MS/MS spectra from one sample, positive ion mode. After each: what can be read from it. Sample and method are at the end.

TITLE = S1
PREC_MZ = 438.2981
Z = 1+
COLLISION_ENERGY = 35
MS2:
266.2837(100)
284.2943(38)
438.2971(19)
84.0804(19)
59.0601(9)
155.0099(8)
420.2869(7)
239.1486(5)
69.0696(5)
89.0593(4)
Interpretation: C21H44NO6P, seen as [M+H]+: LPE O-16:1. Eluted at 331 s.
Assigned peaks: 438.2971 precursor | 420.2869 C21H43NO5P+ (H2O lost) | 284.2943 C18H38NO+ | 266.2837 C18H36N+ | 155.0099 C3H8O5P+ | 84.0804 C5H10N+

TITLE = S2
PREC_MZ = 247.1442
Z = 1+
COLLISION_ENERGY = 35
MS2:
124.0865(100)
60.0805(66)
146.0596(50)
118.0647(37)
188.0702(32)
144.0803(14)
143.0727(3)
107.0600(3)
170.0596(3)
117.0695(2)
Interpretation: Putatively Hypaphorine (C14H18N2O2, [M+H]+): C[N+](C)(C)C(Cc1c[nH]c2ccccc12)C(=O)[O-] A positional isomer or stereoisomer could give the same spectrum. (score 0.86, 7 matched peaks). Eluted at 332 s.
Assigned peaks: 188.0702 C11H10NO2+ (C3H9N lost) | 146.0596 C9H8NO+ | 144.0803 C10H10N+ | 118.0647 C8H8N+ | 60.0805 C3H10N+ protonated trimethylamine

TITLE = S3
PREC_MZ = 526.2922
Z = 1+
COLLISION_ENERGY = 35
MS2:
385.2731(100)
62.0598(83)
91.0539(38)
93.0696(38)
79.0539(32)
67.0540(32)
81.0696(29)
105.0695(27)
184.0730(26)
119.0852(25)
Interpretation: The ion is C27H45NO7P+. (p = 1.00). Eluted at 333 s.
Assigned peaks: 385.2731 C25H37O3+ | 184.0730 C5H15NO4P+ | 119.0852 C9H11+ | 105.0695 C8H9+ | 93.0696 C7H9+ | 91.0539 C7H7+ | 81.0696 C6H9+ | 79.0539 C6H7+ | 67.0540 C5H7+ | 62.0598 C2H8NO+

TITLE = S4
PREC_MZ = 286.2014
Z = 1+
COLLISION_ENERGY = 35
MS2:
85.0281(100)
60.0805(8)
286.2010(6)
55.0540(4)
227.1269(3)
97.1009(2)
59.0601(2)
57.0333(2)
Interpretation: The ion is C15H28NO4+. (p = 1.00). Eluted at 334 s.
Assigned peaks: 286.2010 precursor | 85.0281 C4H5O2+ | 60.0805 C3H10N+

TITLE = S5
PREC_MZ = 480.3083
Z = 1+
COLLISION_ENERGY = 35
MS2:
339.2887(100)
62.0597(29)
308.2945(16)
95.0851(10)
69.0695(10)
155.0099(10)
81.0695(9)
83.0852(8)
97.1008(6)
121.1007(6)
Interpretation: LPE 18:1, C23H46NO7P, [M+H]+; lysophosphatidylethanolamine by its class-specific fragments. Eluted at 334 s.
Assigned peaks: 339.2887 C21H39O3+ | 308.2945 C20H38NO+ | 155.0099 C3H8O5P+ | 121.1007 C9H13+ | 97.1008 C7H13+ | 95.0851 C7H11+ | 83.0852 C6H11+ | 81.0695 C6H9+ | 69.0695 C5H9+ | 62.0597 C2H8NO+

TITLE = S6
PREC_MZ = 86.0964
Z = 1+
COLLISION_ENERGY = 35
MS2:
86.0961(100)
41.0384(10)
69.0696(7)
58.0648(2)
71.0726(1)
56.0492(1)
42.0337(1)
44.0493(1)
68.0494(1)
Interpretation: The ion is C5H12N+. (p = 1.00). Eluted at 337 s.
Assigned peaks: 86.0961 precursor | 69.0696 C5H9+ (NH3 lost) | 58.0648 C3H8N+ (C2H4 lost) | 56.0492 C3H6N+ (C2H6 lost) | 44.0493 C2H6N+ (C3H6 lost) | 42.0337 C2H4N+ (C3H8 lost) | 41.0384 C3H5+ (C2H7N lost)

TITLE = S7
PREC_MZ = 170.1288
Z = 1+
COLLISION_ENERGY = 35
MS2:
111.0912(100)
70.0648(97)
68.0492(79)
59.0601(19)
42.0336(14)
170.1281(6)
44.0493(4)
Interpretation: The ion is C8H16N3O+. (p = 1.00). Eluted at 341 s.
Assigned peaks: 170.1281 precursor | 111.0912 C6H11N2+ (C2H5NO lost) | 70.0648 C4H8N+ | 68.0492 C4H6N+ | 59.0601 C2H7N2+ | 44.0493 C2H6N+ | 42.0336 C2H4N+

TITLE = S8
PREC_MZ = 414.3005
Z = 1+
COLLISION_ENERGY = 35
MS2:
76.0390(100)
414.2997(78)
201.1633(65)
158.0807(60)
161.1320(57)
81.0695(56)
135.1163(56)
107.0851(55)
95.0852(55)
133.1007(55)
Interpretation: The ion is C26H40NO3+. (p = 1.00). Eluted at 341 s.
Assigned peaks: 414.2997 precursor | 201.1633 C15H21+ | 161.1320 C12H17+ | 158.0807 C7H12NO3+ | 135.1163 C10H15+ | 133.1007 C10H13+ | 107.0851 C8H11+ | 95.0852 C7H11+ | 81.0695 C6H9+ | 76.0390 C2H6NO2+

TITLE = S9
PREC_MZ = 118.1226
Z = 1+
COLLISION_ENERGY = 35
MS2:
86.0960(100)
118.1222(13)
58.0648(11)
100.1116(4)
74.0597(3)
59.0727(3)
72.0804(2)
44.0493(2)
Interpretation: The ion is C6H16NO+. (p = 1.00). Eluted at 343 s.
Assigned peaks: 118.1222 precursor | 86.0960 C5H12N+ (CH4O lost) | 58.0648 C3H8N+ (C3H8O lost)

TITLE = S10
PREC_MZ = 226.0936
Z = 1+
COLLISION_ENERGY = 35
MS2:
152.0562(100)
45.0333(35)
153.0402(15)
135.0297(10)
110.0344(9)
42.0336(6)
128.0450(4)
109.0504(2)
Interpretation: [M+H]+ of C8H11N5O3. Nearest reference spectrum Acyclovir, Nc1nc2c(ncn2COCCO)c(=O)[nH]1; the fit is partial, so an isomer is as likely. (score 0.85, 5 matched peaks). Eluted at 344 s.
Assigned peaks: 153.0402 C5H5N4O2+ (C3H7NO lost) | 152.0562 C5H6N5O+ (C3H6O2 lost) | 135.0297 C5H3N4O+ (C3H9NO2 lost) | 128.0450 C4H6N3O2+ (C4H6N2O lost) | 110.0344 C4H4N3O+

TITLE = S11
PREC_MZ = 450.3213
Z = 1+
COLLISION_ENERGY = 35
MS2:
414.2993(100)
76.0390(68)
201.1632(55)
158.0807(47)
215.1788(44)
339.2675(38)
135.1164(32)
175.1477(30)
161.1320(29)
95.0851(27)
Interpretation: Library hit: Glycoursodeoxycholic acid; C26H43NO5; [M+H]+; CC(CCC(=O)NCC(=O)O)C1CCC2C3C(O)CC4CC(O)CCC4(C)C3CCC12C. Eluted at 346 s.
Assigned peaks: 414.2993 C26H40NO3+ (2 H2O lost) | 339.2675 C24H35O+ | 215.1788 C16H23+ | 201.1632 C15H21+ | 175.1477 C13H19+ | 161.1320 C12H17+ | 158.0807 C7H12NO3+ | 135.1164 C10H15+ | 95.0851 C7H11+ | 76.0390 C2H6NO2+

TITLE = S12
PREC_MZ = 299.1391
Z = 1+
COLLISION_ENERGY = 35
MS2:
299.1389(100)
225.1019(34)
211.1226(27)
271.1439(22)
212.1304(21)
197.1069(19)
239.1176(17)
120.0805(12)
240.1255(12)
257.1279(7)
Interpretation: The ion is C17H19N2O3+. (p = 0.99). Eluted at 347 s.
Assigned peaks: 299.1389 precursor | 271.1439 C16H19N2O2+ (CO lost) | 257.1279 C15H17N2O2+ (C2H2O lost) | 240.1255 C15H16N2O+• | 239.1176 C15H15N2O+ (C2H4O2 lost) | 225.1019 C14H13N2O+ (C3H6O2 lost) | 212.1304 C14H16N2+• | 211.1226 C14H15N2+ (C3H4O3 lost) | 197.1069 C13H13N2+ | 120.0805 C8H10N+

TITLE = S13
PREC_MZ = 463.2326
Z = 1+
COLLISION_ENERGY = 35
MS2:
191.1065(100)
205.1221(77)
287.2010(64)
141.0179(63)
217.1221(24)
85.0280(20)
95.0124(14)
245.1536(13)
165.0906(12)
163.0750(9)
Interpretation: The ion is C25H35O8+. (p = 0.98). Eluted at 347 s.
Assigned peaks: 245.1536 C16H21O2+ | 217.1221 C14H17O2+ | 205.1221 C13H17O2+ | 191.1065 C12H15O2+ | 165.0906 C10H13O2+ | 163.0750 C10H11O2+ | 141.0179 C6H5O4+ | 95.0124 C5H3O2+ | 85.0280 C4H5O2+

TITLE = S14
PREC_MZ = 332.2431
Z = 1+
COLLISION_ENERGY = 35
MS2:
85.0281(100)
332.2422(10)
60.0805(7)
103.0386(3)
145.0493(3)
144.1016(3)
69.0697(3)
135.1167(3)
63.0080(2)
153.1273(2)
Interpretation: Fragments are those of a acylcarnitine. Mass fits CAR 10:0;O, C17H33NO5, as [M+H]+. Eluted at 348 s.
Assigned peaks: 332.2422 precursor | 85.0281 C4H5O2+ | 60.0805 C3H10N+

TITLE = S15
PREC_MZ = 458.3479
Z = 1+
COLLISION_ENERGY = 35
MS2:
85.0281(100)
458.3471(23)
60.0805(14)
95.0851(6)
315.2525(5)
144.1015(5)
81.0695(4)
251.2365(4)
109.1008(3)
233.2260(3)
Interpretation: CAR 18:1;O2, C25H47NO6, [M+H]+; acylcarnitine by its class-specific fragments. Eluted at 350 s.
Assigned peaks: 458.3471 precursor | 315.2525 C18H35O4+ | 144.1015 C7H14NO2+ | 95.0851 C7H11+ | 85.0281 C4H5O2+ | 81.0695 C6H9+ | 60.0805 C3H10N+

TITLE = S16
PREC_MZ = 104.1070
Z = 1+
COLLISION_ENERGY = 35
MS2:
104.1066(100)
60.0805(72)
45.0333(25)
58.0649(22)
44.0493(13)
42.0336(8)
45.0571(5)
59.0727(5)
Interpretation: [M]+ of Choline (C5H14NO); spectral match. C(O)C[N+](C)(C)C. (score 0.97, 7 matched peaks). Eluted at 350 s.
Assigned peaks: 104.1066 precursor | 60.0805 C3H10N+ protonated trimethylamine | 58.0649 C3H8N+ dimethyliminium | 45.0333 C2H5O+ (C3H9N lost) | 44.0493 C2H6N+ (C3H8O lost) | 42.0336 C2H4N+ (C3H10O lost)

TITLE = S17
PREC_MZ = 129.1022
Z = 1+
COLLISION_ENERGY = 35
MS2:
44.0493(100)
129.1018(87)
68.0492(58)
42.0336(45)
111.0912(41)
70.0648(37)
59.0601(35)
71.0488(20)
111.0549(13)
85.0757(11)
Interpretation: Likely formula C6H12N2O ([M+H]+, ion C6H13N2O+). (p = 0.83). Eluted at 351 s.
Assigned peaks: 129.1018 precursor | 111.0912 C6H11N2+ (H2O lost) | 85.0757 C4H9N2+ (C2H4O lost) | 71.0488 C4H7O+ (C2H6N2 lost) | 70.0648 C4H8N+ (C2H5NO lost) | 68.0492 C4H6N+ (C2H7NO lost) | 59.0601 C2H7N2+ (C4H6O lost) | 44.0493 C2H6N+ (C4H7NO lost) | 42.0336 C2H4N+ (C4H9NO lost)
Candidates for C6H12N2O [M+H]+, with the chance of each: CC1=NC(C)CC(O)N1 (in silico): 10% | N-ethenyl-2-hydroxy-N'-methylpropanimidamide, C=CNC(=NC)C(C)O: 4% | other: 86%

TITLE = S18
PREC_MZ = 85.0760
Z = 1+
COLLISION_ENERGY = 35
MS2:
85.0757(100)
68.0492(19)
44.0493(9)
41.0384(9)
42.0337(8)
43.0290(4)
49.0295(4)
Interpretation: The ion is C4H9N2+. (p = 1.00). Eluted at 354 s.
Assigned peaks: 85.0757 precursor | 68.0492 C4H6N+ (NH3 lost) | 44.0493 C2H6N+ (C2H3N lost) | 42.0337 C2H4N+ (C2H5N lost) | 41.0384 C3H5+ (CH4N2 lost)

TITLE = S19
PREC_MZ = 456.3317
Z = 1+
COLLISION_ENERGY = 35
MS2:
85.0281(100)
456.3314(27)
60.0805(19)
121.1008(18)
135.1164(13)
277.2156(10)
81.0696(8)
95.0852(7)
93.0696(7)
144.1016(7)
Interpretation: acylcarnitine; CAR 18:2;O2; C25H45NO6; [M+H]+. Eluted at 355 s.
Assigned peaks: 456.3314 precursor | 277.2156 C18H29O2+ | 144.1016 C7H14NO2+ | 135.1164 C10H15+ | 121.1008 C9H13+ | 95.0852 C7H11+ | 93.0696 C7H9+ | 85.0281 C4H5O2+ | 81.0696 C6H9+ | 60.0805 C3H10N+

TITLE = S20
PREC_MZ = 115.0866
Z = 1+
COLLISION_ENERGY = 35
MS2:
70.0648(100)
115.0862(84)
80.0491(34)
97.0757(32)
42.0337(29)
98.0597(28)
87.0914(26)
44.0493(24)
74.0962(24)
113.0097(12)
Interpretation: Likely formula C5H10N2O ([M+H]+, ion C5H11N2O+). (p = 0.83). Eluted at 356 s.
Assigned peaks: 115.0862 precursor | 98.0597 C5H8NO+ (NH3 lost) | 97.0757 C5H9N2+ (H2O lost) | 87.0914 C4H11N2+ (CO lost) | 80.0491 C5H6N+ (H2O + NH3 lost) | 70.0648 C4H8N+ (CH3NO lost) | 44.0493 C2H6N+ (C3H5NO lost) | 42.0337 C2H4N+ (C3H7NO lost)

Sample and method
Species: Homo sapiens
MS platform: Thermo Orbitrap Fusion Lumos Tribrid
Study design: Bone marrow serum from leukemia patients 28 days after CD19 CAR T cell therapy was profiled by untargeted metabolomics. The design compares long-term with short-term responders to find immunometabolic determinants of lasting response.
Sample metadata: clinical group: leukemia, long-term responder to CD19 CAR T therapy; treatment: CD19 CAR T cell therapy; method: HILIC positive; material: bone marrow serum; time: day 28 after CAR T infusion
Title: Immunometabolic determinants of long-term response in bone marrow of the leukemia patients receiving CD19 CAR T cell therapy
